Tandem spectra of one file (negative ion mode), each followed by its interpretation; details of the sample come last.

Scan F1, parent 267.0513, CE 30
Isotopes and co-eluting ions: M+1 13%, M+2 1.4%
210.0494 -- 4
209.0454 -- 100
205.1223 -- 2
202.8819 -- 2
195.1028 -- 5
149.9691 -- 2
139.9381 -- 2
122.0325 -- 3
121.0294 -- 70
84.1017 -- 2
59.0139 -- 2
Likely formula C12H12O7 ([M-H]-, ion C12H11O7-). tR 454 s.
Chance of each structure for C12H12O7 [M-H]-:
O=C(O)COC(=O)c1ccc(C(=O)OCCO)cc1 (in silico) (14%)
other (86%)
Peak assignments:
121.0294: C7H5O2-
209.0454: C10H9O5- loss of C2H2O2

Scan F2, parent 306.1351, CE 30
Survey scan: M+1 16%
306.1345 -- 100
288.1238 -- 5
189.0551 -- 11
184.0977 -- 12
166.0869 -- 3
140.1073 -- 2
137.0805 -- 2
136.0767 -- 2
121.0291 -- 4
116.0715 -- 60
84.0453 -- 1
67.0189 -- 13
Likely formula C16H21NO5 ([M-H]-, ion C16H20NO5-). Likely class: Carboxylic acids and derivatives. tR 448 s.
Peak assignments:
67.0189: C4H3O-
116.0715: C5H10NO2-
121.0291: C7H5O2-
140.1073: C8H14NO-
166.0869: C9H12NO2-
184.0977: C9H14NO3-
189.0551: C11H9O3-
288.1238: C16H18NO4- loss of H2O
306.1345: precursor

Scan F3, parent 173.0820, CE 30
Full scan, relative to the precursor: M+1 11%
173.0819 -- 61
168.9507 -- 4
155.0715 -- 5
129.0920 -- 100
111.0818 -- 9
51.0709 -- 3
Ion formula C8H13O4-; adduct and structure open. tR 457 s.
Peak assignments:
111.0818: C7H11O- loss of CH2O3
129.0920: C7H13O2- loss of CO2
155.0715: C8H11O3- loss of H2O
173.0819: precursor

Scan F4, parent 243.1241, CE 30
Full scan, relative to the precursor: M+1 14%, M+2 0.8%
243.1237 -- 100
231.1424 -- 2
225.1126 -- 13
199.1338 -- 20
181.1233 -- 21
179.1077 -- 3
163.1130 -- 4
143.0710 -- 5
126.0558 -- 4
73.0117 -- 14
Likely formula C12H20O5 ([M-H]-, ion C12H19O5-). tR 439 s.
Chance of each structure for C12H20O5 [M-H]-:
6-[5-(carboxymethyl)oxolan-2-yl]hexanoic acid, O=C(O)CCCCCC1CCC(CC(=O)O)O1 (43%)
other (57%)
Peak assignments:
143.0710: C7H11O3-
163.1130: C11H15O- loss of CH4O4
179.1077: C11H15O2- loss of CH2O2 + H2O
181.1233: C11H17O2- loss of CH2O3
199.1338: C11H19O3- loss of CO2
225.1126: C12H17O4- loss of H2O
243.1237: precursor

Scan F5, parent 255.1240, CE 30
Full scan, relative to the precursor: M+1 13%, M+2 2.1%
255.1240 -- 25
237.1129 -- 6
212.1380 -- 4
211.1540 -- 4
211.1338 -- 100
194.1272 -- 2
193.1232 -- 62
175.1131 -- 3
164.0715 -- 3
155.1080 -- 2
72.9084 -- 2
Likely formula C13H20O5 ([M-H]-, ion C13H19O5-). tR 457 s.
Peak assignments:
193.1232: C12H17O2- loss of CH2O3
211.1338: C12H19O3- loss of CO2
237.1129: C13H17O4- loss of H2O
255.1240: precursor

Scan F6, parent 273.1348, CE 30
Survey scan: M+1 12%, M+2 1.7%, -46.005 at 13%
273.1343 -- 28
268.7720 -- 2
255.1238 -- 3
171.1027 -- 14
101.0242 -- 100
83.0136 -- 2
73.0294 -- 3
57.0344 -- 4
Ion formula C13H21O6-; adduct and structure open. tR 437 s.
Peak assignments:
57.0344: C3H5O-
101.0242: C4H5O3-
171.1027: C9H15O3-
273.1343: precursor

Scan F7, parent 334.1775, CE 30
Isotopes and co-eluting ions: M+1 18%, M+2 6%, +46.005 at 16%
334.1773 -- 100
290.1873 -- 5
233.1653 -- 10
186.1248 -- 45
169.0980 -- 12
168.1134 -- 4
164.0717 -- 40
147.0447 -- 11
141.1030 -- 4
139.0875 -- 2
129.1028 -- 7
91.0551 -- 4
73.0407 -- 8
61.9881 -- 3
Ion formula C17H24N3O4-; adduct and structure open. tR 447 s.
Peak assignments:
73.0407: C2H5N2O-
91.0551: C7H7-
129.1028: C6H13N2O-
139.0875: C7H11N2O-
141.1030: C7H13N2O-
147.0447: C9H7O2-
164.0717: C9H10NO2-
168.1134: C8H14N3O-
169.0980: C8H13N2O2-
186.1248: C8H16N3O2-
233.1653: C14H21N2O-
290.1873: C16H24N3O2- loss of CO2
334.1773: precursor

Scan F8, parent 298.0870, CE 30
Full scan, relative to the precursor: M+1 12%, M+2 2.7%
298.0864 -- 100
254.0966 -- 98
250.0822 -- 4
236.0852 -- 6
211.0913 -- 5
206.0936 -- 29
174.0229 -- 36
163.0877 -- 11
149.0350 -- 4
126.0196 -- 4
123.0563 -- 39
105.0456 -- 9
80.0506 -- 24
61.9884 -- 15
Ion formula C12H16N3O4S-; adduct and structure open. Likely class: Carboxylic acids and derivatives. tR 442 s.
Peak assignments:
80.0506: C5H6N-
105.0456: C6H5N2-
123.0563: C6H7N2O-
126.0196: C5H4NO3-
149.0350: C7H5N2O2-
163.0877: C9H11N2O-
174.0229: C6H8NO3S-
206.0936: C10H12N3O2- loss of C2H4O2S
211.0913: C10H15N2OS- loss of C2HNO3
236.0852: C11H14N3OS- loss of CH2O3
250.0822: C11H12N3O4- loss of CH4S
254.0966: C11H16N3O2S- loss of CO2
298.0864: precursor

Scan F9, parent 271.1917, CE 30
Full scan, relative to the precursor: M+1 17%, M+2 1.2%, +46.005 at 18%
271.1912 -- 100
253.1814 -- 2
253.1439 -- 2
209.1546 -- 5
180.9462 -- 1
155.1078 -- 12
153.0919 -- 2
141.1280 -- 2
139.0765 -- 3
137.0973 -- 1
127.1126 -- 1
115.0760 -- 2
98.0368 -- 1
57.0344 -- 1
Likely formula C15H28O4 ([M-H]-, ion C15H27O4-). tR 474 s.
Peak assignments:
57.0344: C3H5O-
115.0760: C6H11O2-
127.1126: C8H15O-
137.0973: C9H13O-
139.0765: C8H11O2-
141.1280: C9H17O-
153.0919: C9H13O2-
155.1078: C9H15O2-
209.1546: C13H21O2- loss of C2H6O2
253.1814: C15H25O3- loss of H2O
271.1912: precursor

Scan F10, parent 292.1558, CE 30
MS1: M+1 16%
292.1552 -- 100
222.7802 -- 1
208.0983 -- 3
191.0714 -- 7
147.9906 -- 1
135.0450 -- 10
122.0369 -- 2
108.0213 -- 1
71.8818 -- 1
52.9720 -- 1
Likely formula C16H23NO4 ([M-H]-, ion C16H22NO4-). tR 436 s.
Chance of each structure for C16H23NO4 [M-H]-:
O=C(CCCCc1ccc(O)c(O)c1)N1CCC(O)CC1 (51%)
other (49%)
Peak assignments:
122.0369: C7H6O2-•
135.0450: C8H7O2-
191.0714: C11H11O3-
208.0983: C11H14NO3- loss of C5H8O
292.1552: precursor

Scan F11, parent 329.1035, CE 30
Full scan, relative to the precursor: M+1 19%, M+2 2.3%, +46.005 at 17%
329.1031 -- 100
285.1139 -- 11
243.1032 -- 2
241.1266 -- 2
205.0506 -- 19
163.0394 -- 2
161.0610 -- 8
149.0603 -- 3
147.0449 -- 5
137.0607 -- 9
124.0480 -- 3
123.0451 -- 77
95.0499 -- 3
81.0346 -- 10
Ion formula C18H17O6-; adduct and structure open. tR 433 s.
Peak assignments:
81.0346: C5H5O-
123.0451: C7H7O2-
137.0607: C8H9O2-
147.0449: C9H7O2-
161.0610: C10H9O2-
205.0506: C11H9O4-
285.1139: C17H17O4- loss of CO2
329.1031: precursor

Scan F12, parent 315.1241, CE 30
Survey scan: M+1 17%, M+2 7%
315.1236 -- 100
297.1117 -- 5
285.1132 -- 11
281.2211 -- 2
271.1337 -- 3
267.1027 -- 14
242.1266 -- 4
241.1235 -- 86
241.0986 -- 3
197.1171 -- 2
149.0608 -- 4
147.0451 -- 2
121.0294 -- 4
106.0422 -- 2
Likely formula C18H20O5 ([M-H]-, ion C18H19O5-). tR 471 s.
Peak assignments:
121.0294: C7H5O2-
149.0608: C9H9O2-
241.1235: C16H17O2- loss of C2H2O3
267.1027: C17H15O3- loss of CH4O2
285.1132: C17H17O4- loss of CH2O
297.1117: C18H17O4- loss of H2O
315.1236: precursor

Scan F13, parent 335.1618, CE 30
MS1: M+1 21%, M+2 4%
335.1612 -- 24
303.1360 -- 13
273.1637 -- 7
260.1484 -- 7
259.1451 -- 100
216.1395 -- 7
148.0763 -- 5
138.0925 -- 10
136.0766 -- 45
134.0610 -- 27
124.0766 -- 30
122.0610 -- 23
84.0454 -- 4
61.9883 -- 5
Likely formula C17H24N2O5 ([M-H]-, ion C17H23N2O5-). tR 464 s.
Peak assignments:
84.0454: C4H6NO-
122.0610: C7H8NO-
124.0766: C7H10NO-
134.0610: C8H8NO-
136.0766: C8H10NO-
138.0925: C8H12NO-
148.0763: C9H10NO-
216.1395: C14H18NO-
259.1451: C15H19N2O2- loss of C2H4O3
303.1360: C16H19N2O4- loss of CH4O
335.1612: precursor

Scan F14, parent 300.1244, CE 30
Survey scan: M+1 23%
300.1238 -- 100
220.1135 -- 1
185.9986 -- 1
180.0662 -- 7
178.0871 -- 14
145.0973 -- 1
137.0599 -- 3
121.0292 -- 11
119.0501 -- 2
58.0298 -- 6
Ion formula C17H18NO4-; adduct and structure open. Likely class: Phenols. tR 438 s.
Peak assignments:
58.0298: C2H4NO-
119.0501: C8H7O-
121.0292: C7H5O2-
137.0599: C8H9O2-
178.0871: C10H12NO2-
180.0662: C9H10NO3-
220.1135: C16H14N- loss of CH4O4
300.1238: precursor

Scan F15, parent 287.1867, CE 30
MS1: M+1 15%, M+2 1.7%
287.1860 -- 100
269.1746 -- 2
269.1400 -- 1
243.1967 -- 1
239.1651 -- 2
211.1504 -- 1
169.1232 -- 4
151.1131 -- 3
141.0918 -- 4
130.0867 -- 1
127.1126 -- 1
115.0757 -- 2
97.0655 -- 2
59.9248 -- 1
Likely formula C15H28O5 ([M-H]-, ion C15H27O5-). tR 442 s.
Chance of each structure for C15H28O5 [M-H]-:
CC(=CC(=O)O)CCC(O)C(C)(O)CCCC(C)(C)O (in silico) (8%)
CC(CCC1(O)C(C)(O)CCC(O)C1(C)C)CC(=O)O (in silico) (8%)
other (84%)
Peak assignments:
97.0655: C6H9O-
115.0757: C6H11O2-
127.1126: C8H15O-
141.0918: C8H13O2-
151.1131: C10H15O-
169.1232: C10H17O2-
239.1651: C14H23O3- loss of CH4O2
243.1967: C14H27O3- loss of CO2
269.1746: C15H25O4- loss of H2O
287.1860: precursor

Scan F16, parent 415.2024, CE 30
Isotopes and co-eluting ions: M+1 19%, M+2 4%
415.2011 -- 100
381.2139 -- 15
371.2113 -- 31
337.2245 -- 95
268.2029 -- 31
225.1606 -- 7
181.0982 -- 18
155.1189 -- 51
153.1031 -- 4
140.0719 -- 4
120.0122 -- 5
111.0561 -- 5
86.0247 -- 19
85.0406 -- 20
Likely formula C18H32N4O5S ([M-H]-, ion C18H31N4O5S-). Likely class: Polypeptides. tR 454 s.
Peak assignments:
85.0406: C3H5N2O-
86.0247: C3H4NO2-
111.0561: C5H7N2O-
120.0122: C3H6NO2S-
140.0719: C7H10NO2-
153.1031: C8H13N2O-
155.1189: C8H15N2O-
181.0982: C9H13N2O2-
225.1606: C12H21N2O2-
268.2029: C14H26N3O2-
337.2245: C17H29N4O3- loss of CH2O2S
371.2113: C17H31N4O3S- loss of CO2
381.2139: C18H29N4O5- loss of H2S
415.2011: precursor

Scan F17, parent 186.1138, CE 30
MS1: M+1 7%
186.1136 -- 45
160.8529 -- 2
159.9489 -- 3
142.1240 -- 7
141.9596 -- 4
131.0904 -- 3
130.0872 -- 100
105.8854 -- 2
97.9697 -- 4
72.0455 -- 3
Likely formula C9H17NO3 ([M-H]-, ion C9H16NO3-). Likely class: Carboxylic acids and derivatives. tR 456 s.
Peak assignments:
130.0872: C6H12NO2- loss of C3H4O
142.1240: C8H16NO- loss of CO2
186.1136: precursor

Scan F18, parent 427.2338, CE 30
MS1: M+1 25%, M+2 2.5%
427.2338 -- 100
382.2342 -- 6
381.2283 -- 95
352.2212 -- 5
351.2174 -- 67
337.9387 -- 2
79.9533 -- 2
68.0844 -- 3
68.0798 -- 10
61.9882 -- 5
Ion formula C22H35O8-; adduct and structure open. tR 461 s.
Peak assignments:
351.2174: C20H31O5- loss of C2H4O3
381.2283: C21H33O6- loss of CH2O2
427.2338: precursor

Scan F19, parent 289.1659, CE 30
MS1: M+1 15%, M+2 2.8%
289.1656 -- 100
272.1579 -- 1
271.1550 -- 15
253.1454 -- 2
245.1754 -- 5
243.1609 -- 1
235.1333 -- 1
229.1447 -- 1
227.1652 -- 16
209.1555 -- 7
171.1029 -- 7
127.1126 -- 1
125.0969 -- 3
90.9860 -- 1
Ion formula C14H25O6-; adduct and structure open. Likely class: Fatty Acyls. tR 474 s.
Peak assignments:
125.0969: C8H13O-
127.1126: C8H15O-
171.1029: C9H15O3-
209.1555: C13H21O2- loss of CH4O4
227.1652: C13H23O3- loss of CH2O3
229.1447: C12H21O4- loss of C2H4O2
235.1333: C14H19O3- loss of 3 H2O
243.1609: C13H23O4- loss of CH2O2
245.1754: C13H25O4- loss of CO2
253.1454: C14H21O4- loss of 2 H2O
271.1550: C14H23O5- loss of H2O
289.1656: precursor

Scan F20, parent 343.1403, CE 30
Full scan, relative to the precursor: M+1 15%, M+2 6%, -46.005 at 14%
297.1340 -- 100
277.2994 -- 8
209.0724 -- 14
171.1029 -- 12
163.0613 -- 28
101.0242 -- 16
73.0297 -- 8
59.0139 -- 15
Ion formula C16H23O8-; adduct and structure open. tR 471 s.
Peak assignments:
59.0139: C2H3O2-
73.0297: C3H5O2-
101.0242: C4H5O3-
163.0613: C6H11O5-
171.1029: C9H15O3-
297.1340: C15H21O6- loss of CH2O2

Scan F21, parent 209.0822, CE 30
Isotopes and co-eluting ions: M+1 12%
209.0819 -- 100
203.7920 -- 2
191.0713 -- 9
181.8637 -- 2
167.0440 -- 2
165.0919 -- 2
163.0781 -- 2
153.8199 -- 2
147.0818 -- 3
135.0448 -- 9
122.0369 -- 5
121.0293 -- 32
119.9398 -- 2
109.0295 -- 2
Ion formula C11H13O4-; adduct and structure open. tR 472 s.
Peak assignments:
109.0295: C6H5O2-
121.0293: C7H5O2- loss of C4H8O2
122.0369: C7H6O2-•
135.0448: C8H7O2- loss of C3H6O2
147.0818: C10H11O- loss of CH2O3
165.0919: C10H13O2- loss of CO2
191.0713: C11H11O3- loss of H2O
209.0819: precursor

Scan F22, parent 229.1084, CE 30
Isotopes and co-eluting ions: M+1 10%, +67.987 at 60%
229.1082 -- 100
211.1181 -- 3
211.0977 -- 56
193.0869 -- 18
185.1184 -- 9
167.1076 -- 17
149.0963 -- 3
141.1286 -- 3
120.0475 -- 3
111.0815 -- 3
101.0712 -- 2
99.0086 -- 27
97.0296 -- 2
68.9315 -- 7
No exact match. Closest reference: 4-Oxododecanedioic acid, O=C(O)CCCCCCCC(=O)CCC(=O)O ([M-H]- 243.1238), shifted by -14.0157 (-CH2). So [M-H]- of C11H18O5. Suggests one CH2 fewer (demethylated form or lower homolog). The scaffold is a hypothesis. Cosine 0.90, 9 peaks. tR 464 s.
Peak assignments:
97.0296: C5H5O2-
99.0086: C4H3O3-
111.0815: C7H11O-
141.1286: C9H17O- loss of C2O4
149.0963: C10H13O- loss of CH4O4
167.1076: C10H15O2- loss of CH2O3
185.1184: C10H17O3- loss of CO2
193.0869: C11H13O3- loss of 2 H2O
211.0977: C11H15O4- loss of H2O
229.1082: precursor

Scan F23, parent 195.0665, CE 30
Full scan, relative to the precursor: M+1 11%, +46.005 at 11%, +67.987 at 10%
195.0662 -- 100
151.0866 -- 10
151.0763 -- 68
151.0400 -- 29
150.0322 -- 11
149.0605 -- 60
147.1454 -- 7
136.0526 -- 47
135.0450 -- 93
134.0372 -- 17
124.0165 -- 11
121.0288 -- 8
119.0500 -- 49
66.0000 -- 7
C10H12O4, [M-H]-: 4Hydroxy3MEthoxyPhenylPropionic acid or an isomer (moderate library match). COc1cc(CCC(=O)O)ccc1O. (Phenylpropanoic acids). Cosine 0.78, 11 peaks. tR 444 s.
Peak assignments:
119.0500: C8H7O- loss of C2H4O3
121.0288: C7H5O2- loss of C3H6O2
124.0165: C6H4O3-•
134.0372: C8H6O2-•
135.0450: C8H7O2- loss of C2H4O2
136.0526: C8H8O2-•
149.0605: C9H9O2- loss of CH2O2
150.0322: C8H6O3-•
151.0400: C8H7O3- loss of C2H4O
151.0763: C9H11O2- loss of CO2
195.0662: precursor

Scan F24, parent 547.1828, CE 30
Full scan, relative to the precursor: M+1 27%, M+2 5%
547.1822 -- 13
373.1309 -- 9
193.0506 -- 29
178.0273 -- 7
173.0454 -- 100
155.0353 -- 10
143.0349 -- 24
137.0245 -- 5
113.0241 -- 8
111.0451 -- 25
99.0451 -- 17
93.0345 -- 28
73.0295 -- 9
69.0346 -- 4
Likely formula C27H32O12 ([M-H]-, ion C27H31O12-). tR 451 s.
Peak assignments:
73.0295: C3H5O2-
93.0345: C6H5O-
99.0451: C5H7O2-
111.0451: C6H7O2-
113.0241: C5H5O3-
137.0245: C7H5O3-
143.0349: C6H7O4-
155.0353: C7H7O4-
173.0454: C7H9O5-
193.0506: C10H9O4-
373.1309: C20H21O7-
547.1822: precursor

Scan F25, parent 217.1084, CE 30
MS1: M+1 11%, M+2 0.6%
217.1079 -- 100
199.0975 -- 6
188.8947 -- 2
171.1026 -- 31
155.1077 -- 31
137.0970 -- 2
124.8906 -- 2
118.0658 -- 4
Ion formula C10H17O5-; adduct and structure open. tR 440 s.
Peak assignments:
137.0970: C9H13O- loss of CH4O4
155.1077: C9H15O2- loss of CH2O3
171.1026: C9H15O3- loss of CH2O2
199.0975: C10H15O4- loss of H2O
217.1079: precursor

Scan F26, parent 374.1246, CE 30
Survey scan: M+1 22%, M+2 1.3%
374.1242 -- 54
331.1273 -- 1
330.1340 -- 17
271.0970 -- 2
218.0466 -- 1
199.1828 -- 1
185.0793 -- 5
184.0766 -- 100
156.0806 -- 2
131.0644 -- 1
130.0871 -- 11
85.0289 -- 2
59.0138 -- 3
Ion formula probably C19H20NO7-. tR 462 s.
Chance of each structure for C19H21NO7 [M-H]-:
COC(=O)C1OC(Oc2cc3c(c4ccccc24)CCN3)C(O)C(O)C1O (8%)
O=C(Nc1ccccc1Oc1ccccc1)C1OC(CO)C(O)C(O)C1O (7%)
other (85%)
Peak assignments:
130.0871: C6H12NO2-
184.0766: C12H10NO-
330.1340: C18H20NO5- loss of CO2
374.1242: precursor

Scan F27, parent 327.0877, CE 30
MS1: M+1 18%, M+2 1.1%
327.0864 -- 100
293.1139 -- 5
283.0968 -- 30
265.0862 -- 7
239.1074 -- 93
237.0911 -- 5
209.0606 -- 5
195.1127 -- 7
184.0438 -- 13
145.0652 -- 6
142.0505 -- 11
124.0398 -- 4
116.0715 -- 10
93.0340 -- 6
Likely formula C18H16O6 ([M-H]-, ion C18H15O6-). tR 460 s.
Chance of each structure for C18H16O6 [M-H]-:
2,4-bis(4-hydroxyphenyl)cyclobutane-1,3-dicarboxylic acid, O=C(O)C1C(c2ccc(O)cc2)C(C(=O)O)C1c1ccc(O)cc1 (28%)
O=C(O)C1C(C(=O)O)C(c2ccc(O)cc2)C1c1ccc(O)cc1 (8%)
2,4-bis(3-hydroxyphenyl)cyclobutane-1,3-dicarboxylic acid, O=C(O)C1C(c2cccc(O)c2)C(C(=O)O)C1c1cccc(O)c1 (6%)
2,4-bis(2-hydroxyphenyl)cyclobutane-1,3-dicarboxylic acid, O=C(O)C1C(c2ccccc2O)C(C(=O)O)C1c1ccccc1O (4%)
other (54%)
Peak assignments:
93.0340: C6H5O-
145.0652: C10H9O-
209.0606: C14H9O2-
237.0911: C16H13O2- loss of C2H2O4
239.1074: C16H15O2- loss of C2O4
265.0862: C17H13O3- loss of CH2O3
283.0968: C17H15O4- loss of CO2
327.0864: precursor

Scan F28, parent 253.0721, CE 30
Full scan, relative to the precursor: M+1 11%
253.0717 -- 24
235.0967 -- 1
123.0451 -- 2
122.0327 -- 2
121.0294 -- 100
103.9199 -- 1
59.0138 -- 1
Ion formula probably C12H13O6-. tR 434 s.
Chance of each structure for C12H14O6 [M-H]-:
4-[2-(2-hydroxyethoxy)ethoxycarbonyl]benzoic acid, O=C(O)c1ccc(C(=O)OCCOCCO)cc1 (18%)
4-(2,4-dihydroxybutoxycarbonyl)benzoic acid, O=C(O)c1ccc(C(=O)OCC(O)CCO)cc1 (3%)
other (79%)
Peak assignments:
121.0294: C7H5O2-
253.0717: precursor

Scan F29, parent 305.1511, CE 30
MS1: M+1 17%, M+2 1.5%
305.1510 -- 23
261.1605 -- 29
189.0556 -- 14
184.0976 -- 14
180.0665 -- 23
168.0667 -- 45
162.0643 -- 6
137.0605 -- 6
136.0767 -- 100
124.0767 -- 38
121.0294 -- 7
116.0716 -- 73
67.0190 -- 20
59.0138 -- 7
Ion formula C16H21N2O4-; adduct and structure open. tR 455 s.
Peak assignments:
59.0138: C2H3O2-
67.0190: C4H3O-
116.0716: C5H10NO2-
121.0294: C7H5O2-
124.0767: C7H10NO-
136.0767: C8H10NO-
137.0605: C8H9O2-
168.0667: C8H10NO3-
180.0665: C9H10NO3-
184.0976: C9H14NO3-
189.0556: C11H9O3-
261.1605: C15H21N2O2- loss of CO2
305.1510: precursor

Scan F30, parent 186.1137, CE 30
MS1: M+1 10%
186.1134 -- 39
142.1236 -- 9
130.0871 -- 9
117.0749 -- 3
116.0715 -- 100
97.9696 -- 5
Likely formula C9H17NO3 ([M-H]-, ion C9H16NO3-). Likely class: Carboxylic acids and derivatives. tR 435 s.
Peak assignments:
116.0715: C5H10NO2- loss of C4H6O
130.0871: C6H12NO2- loss of C3H4O
142.1236: C8H16NO- loss of CO2
186.1134: precursor

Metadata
Instrument: Thermo Scientific Q Exactive Plus
MassIVE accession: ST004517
